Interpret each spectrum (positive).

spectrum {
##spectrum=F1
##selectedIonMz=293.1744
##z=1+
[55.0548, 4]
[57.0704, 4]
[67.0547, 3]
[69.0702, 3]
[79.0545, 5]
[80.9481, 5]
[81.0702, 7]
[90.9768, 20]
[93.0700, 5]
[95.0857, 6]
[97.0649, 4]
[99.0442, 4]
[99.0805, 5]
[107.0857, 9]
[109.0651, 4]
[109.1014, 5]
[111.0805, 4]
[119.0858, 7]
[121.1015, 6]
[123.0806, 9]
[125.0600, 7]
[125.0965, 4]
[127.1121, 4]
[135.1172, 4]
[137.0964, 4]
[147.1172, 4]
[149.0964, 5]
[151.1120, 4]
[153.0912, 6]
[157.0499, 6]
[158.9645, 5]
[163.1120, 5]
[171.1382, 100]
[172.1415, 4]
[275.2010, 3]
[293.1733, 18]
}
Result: Ion formula C17H25O4+; adduct and structure open. May be an in-source fragment. It comes off at 4.0 min.
Assigned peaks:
  m/z 55.0548 C4H7+
  m/z 57.0704 C4H9+
  m/z 79.0545 C6H7+
  m/z 81.0702 C6H9+
  m/z 93.0700 C7H9+
  m/z 95.0857 C7H11+
  m/z 99.0805 C6H11O+
  m/z 107.0857 C8H11+
  m/z 109.1014 C8H13+
  m/z 119.0858 C9H11+
  m/z 121.1015 C9H13+
  m/z 123.0806 C8H11O+
  m/z 125.0600 C7H9O2+
  m/z 125.0965 C8H13O+
  m/z 127.1121 C8H15O+
  m/z 147.1172 C11H15+
  m/z 149.0964 C10H13O+
  m/z 151.1120 C10H15O+
  m/z 153.0912 C9H13O2+
  m/z 157.0499 C7H9O4+
  m/z 163.1120 C11H15O+
  m/z 171.1382 C10H19O2+
  m/z 293.1733 precursor

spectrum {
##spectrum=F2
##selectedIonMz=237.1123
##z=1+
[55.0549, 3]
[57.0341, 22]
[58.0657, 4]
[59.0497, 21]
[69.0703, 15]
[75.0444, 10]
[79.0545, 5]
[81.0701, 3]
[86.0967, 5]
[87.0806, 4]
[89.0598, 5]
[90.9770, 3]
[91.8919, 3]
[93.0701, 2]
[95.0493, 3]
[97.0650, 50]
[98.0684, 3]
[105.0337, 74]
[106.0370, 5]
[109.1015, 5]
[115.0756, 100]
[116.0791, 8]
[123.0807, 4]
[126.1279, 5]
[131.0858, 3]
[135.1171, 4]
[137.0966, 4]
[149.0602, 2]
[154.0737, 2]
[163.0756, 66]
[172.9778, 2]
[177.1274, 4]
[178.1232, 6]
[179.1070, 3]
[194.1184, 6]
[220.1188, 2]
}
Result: Likely formula C13H16O4 ([M+H]+, ion C13H17O4+). Class: Benzene and substituted derivatives. It comes off at 4.1 min.
Assigned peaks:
  m/z 57.0341 C3H5O+
  m/z 59.0497 C3H7O+
  m/z 69.0703 C5H9+
  m/z 75.0444 C3H7O2+
  m/z 79.0545 C6H7+
  m/z 87.0806 C5H11O+
  m/z 89.0598 C4H9O2+
  m/z 97.0650 C6H9O+
  m/z 105.0337 C7H5O+
  m/z 109.1015 C8H13+
  m/z 115.0756 C6H11O2+
  m/z 163.0756 C10H11O2+ loss of C3H6O2

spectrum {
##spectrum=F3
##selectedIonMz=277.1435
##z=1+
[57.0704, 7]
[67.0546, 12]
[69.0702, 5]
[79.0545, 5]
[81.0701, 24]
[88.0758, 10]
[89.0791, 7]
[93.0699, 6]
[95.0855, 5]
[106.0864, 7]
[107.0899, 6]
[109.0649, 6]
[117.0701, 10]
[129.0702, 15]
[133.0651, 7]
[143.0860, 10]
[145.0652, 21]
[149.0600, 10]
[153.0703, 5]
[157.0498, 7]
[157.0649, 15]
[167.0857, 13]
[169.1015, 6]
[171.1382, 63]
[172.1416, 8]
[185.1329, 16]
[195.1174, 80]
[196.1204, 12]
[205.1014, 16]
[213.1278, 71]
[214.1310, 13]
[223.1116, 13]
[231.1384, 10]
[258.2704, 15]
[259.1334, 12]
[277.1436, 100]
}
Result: Ion formula C16H21O4+; adduct and structure open. It comes off at 4.3 min.
Assigned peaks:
  m/z 57.0704 C4H9+
  m/z 67.0546 C5H7+
  m/z 69.0702 C5H9+
  m/z 79.0545 C6H7+
  m/z 81.0701 C6H9+
  m/z 93.0699 C7H9+
  m/z 95.0855 C7H11+
  m/z 109.0649 C7H9O+
  m/z 117.0701 C9H9+
  m/z 129.0702 C10H9+
  m/z 133.0651 C9H9O+
  m/z 143.0860 C11H11+
  m/z 145.0652 C10H9O+
  m/z 149.0600 C9H9O2+
  m/z 157.0498 C7H9O4+
  m/z 157.0649 C11H9O+
  m/z 167.0857 C13H11+
  m/z 169.1015 C13H13+
  m/z 185.1329 C14H17+ loss of C2H4O4
  m/z 195.1174 C15H15+ loss of CH6O4
  m/z 205.1014 C16H13+ loss of H8O4
  m/z 213.1278 C15H17O+ loss of CH2O2 + H2O
  m/z 223.1116 C16H15O+ loss of 3 H2O
  m/z 231.1384 C15H19O2+ loss of CH2O2
  m/z 259.1334 C16H19O3+ loss of H2O
  m/z 277.1436 precursor

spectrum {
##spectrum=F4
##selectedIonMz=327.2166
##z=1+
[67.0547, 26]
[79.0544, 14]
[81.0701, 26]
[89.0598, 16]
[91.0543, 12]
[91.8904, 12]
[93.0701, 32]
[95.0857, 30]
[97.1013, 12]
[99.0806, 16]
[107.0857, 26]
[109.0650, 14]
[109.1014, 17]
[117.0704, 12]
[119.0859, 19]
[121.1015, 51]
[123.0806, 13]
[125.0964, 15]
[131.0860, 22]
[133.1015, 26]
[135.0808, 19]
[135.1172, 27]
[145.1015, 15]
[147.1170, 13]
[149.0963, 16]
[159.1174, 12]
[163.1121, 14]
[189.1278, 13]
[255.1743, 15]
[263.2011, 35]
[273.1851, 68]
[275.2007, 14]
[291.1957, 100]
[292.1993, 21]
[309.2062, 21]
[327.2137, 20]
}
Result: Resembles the [M+H-H2O]+ spectrum of FA 18:2;O3 (m/z 311.2217); the precursor differs by +O. That gives C18H31O5+. Reads as an extra oxygen (hydroxylated or oxidized form). The link is tentative. It comes off at 4.4 min.
Assigned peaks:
  m/z 67.0547 C5H7+
  m/z 79.0544 C6H7+
  m/z 81.0701 C6H9+
  m/z 91.0543 C7H7+
  m/z 93.0701 C7H9+
  m/z 95.0857 C7H11+
  m/z 97.1013 C7H13+
  m/z 99.0806 C6H11O+
  m/z 107.0857 C8H11+
  m/z 109.0650 C7H9O+
  m/z 109.1014 C8H13+
  m/z 117.0704 C9H9+
  m/z 119.0859 C9H11+
  m/z 121.1015 C9H13+
  m/z 123.0806 C8H11O+
  m/z 125.0964 C8H13O+
  m/z 131.0860 C10H11+
  m/z 133.1015 C10H13+
  m/z 135.0808 C9H11O+
  m/z 135.1172 C10H15+
  m/z 145.1015 C11H13+
  m/z 147.1170 C11H15+
  m/z 149.0963 C10H13O+
  m/z 159.1174 C12H15+
  m/z 163.1121 C11H15O+
  m/z 255.1743 C18H23O+ loss of H8O4
  m/z 273.1851 C18H25O2+ loss of 3 H2O
  m/z 291.1957 C18H27O3+ loss of 2 H2O
  m/z 309.2062 C18H29O4+ loss of H2O
  m/z 327.2137 precursor

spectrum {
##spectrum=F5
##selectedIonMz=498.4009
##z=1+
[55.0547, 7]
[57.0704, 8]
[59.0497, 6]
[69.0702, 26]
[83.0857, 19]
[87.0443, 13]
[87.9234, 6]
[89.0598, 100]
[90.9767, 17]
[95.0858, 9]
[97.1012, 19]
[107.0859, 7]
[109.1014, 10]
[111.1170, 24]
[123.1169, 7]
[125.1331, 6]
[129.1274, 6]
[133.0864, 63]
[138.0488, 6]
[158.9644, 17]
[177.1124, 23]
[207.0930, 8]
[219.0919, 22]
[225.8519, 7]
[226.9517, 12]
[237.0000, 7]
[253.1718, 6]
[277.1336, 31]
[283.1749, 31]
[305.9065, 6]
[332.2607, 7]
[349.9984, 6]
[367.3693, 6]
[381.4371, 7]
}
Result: Likely formula C25H52O8 ([M+NH4]+, ion C25H56NO8+). It comes off at 4.6 min.
Assigned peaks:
  m/z 55.0547 C4H7+
  m/z 57.0704 C4H9+
  m/z 59.0497 C3H7O+
  m/z 69.0702 C5H9+
  m/z 83.0857 C6H11+
  m/z 87.0443 C4H7O2+
  m/z 89.0598 C4H9O2+
  m/z 95.0858 C7H11+
  m/z 97.1012 C7H13+
  m/z 107.0859 C8H11+
  m/z 109.1014 C8H13+
  m/z 111.1170 C8H15+
  m/z 123.1169 C9H15+
  m/z 125.1331 C9H17+
  m/z 129.1274 C8H17O+
  m/z 133.0864 C6H13O3+
  m/z 177.1124 C8H17O4+
  m/z 283.1749 C12H27O7+
Possible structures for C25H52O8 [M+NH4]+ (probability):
  CCCCCCCCCCCC(O)COCCOCCOCCOCCOCCOCCO (in silico) 0.08
  CCCCCCCCCCC(O)CCOCCOCCOCCOCCOCCOCCO (in silico) 0.05
  none of these 0.87

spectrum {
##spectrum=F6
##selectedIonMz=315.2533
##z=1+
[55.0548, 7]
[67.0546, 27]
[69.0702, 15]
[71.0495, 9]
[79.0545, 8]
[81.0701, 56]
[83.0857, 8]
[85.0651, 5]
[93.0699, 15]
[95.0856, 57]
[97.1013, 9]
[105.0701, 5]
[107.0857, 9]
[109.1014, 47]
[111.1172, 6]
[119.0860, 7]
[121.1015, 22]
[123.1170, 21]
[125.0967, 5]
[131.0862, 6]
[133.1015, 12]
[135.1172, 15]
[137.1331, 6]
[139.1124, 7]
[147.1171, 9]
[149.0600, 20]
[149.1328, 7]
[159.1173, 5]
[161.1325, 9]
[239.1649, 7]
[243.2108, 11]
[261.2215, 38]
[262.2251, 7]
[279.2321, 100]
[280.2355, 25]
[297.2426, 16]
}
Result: Likely formula C18H34O4 ([M+H]+, ion C18H35O4+). It comes off at 4.6 min.
Assigned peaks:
  m/z 55.0548 C4H7+
  m/z 67.0546 C5H7+
  m/z 69.0702 C5H9+
  m/z 71.0495 C4H7O+
  m/z 79.0545 C6H7+
  m/z 81.0701 C6H9+
  m/z 83.0857 C6H11+
  m/z 85.0651 C5H9O+
  m/z 93.0699 C7H9+
  m/z 95.0856 C7H11+
  m/z 97.1013 C7H13+
  m/z 105.0701 C8H9+
  m/z 107.0857 C8H11+
  m/z 109.1014 C8H13+
  m/z 111.1172 C8H15+
  m/z 119.0860 C9H11+
  m/z 121.1015 C9H13+
  m/z 123.1170 C9H15+
  m/z 125.0967 C8H13O+
  m/z 131.0862 C10H11+
  m/z 133.1015 C10H13+
  m/z 135.1172 C10H15+
  m/z 137.1331 C10H17+
  m/z 139.1124 C9H15O+
  m/z 147.1171 C11H15+
  m/z 149.1328 C11H17+
  m/z 159.1173 C12H15+
  m/z 161.1325 C12H17+
  m/z 243.2108 C18H27+ loss of H8O4
  m/z 261.2215 C18H29O+ loss of 3 H2O
  m/z 279.2321 C18H31O2+ loss of 2 H2O
  m/z 297.2426 C18H33O3+ loss of H2O
Possible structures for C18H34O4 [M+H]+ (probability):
  18-hydroxy-(9,10)-epoxy-octadecanoate, O=C(O)CCCCCCCC1OC1CCCCCCCCO 0.10
  none of these 0.90

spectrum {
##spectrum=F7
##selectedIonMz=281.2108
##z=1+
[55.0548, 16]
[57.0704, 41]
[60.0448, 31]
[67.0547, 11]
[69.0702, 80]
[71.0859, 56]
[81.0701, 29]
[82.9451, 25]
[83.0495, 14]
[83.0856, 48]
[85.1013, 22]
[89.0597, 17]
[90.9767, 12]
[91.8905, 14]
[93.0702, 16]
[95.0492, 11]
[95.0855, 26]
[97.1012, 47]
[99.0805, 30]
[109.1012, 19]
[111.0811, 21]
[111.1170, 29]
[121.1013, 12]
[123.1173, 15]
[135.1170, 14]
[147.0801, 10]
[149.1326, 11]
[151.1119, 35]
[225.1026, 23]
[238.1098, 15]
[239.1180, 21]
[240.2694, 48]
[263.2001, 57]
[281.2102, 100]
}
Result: Ion formula C17H29O3+; adduct and structure open. It comes off at 4.9 min.
Assigned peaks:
  m/z 55.0548 C4H7+
  m/z 57.0704 C4H9+
  m/z 67.0547 C5H7+
  m/z 69.0702 C5H9+
  m/z 71.0859 C5H11+
  m/z 81.0701 C6H9+
  m/z 83.0495 C5H7O+
  m/z 83.0856 C6H11+
  m/z 85.1013 C6H13+
  m/z 93.0702 C7H9+
  m/z 95.0492 C6H7O+
  m/z 95.0855 C7H11+
  m/z 97.1012 C7H13+
  m/z 99.0805 C6H11O+
  m/z 109.1012 C8H13+
  m/z 111.0811 C7H11O+
  m/z 111.1170 C8H15+
  m/z 121.1013 C9H13+
  m/z 123.1173 C9H15+
  m/z 135.1170 C10H15+
  m/z 147.0801 C10H11O+
  m/z 149.1326 C11H17+
  m/z 151.1119 C10H15O+
  m/z 263.2001 C17H27O2+ loss of H2O
  m/z 281.2102 precursor

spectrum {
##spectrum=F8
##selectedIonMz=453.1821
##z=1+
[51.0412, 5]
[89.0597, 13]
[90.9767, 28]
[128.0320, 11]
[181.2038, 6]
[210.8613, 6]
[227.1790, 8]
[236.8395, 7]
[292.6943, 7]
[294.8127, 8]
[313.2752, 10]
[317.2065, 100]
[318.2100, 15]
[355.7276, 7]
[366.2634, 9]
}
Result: No annotation. It comes off at 5.4 min.

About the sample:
Organism: Homo sapiens
Instrument: Q Exactive
Study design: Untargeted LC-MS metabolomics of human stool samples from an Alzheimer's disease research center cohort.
Material: stool
Dataset: U19 Stanford ADRC Samples
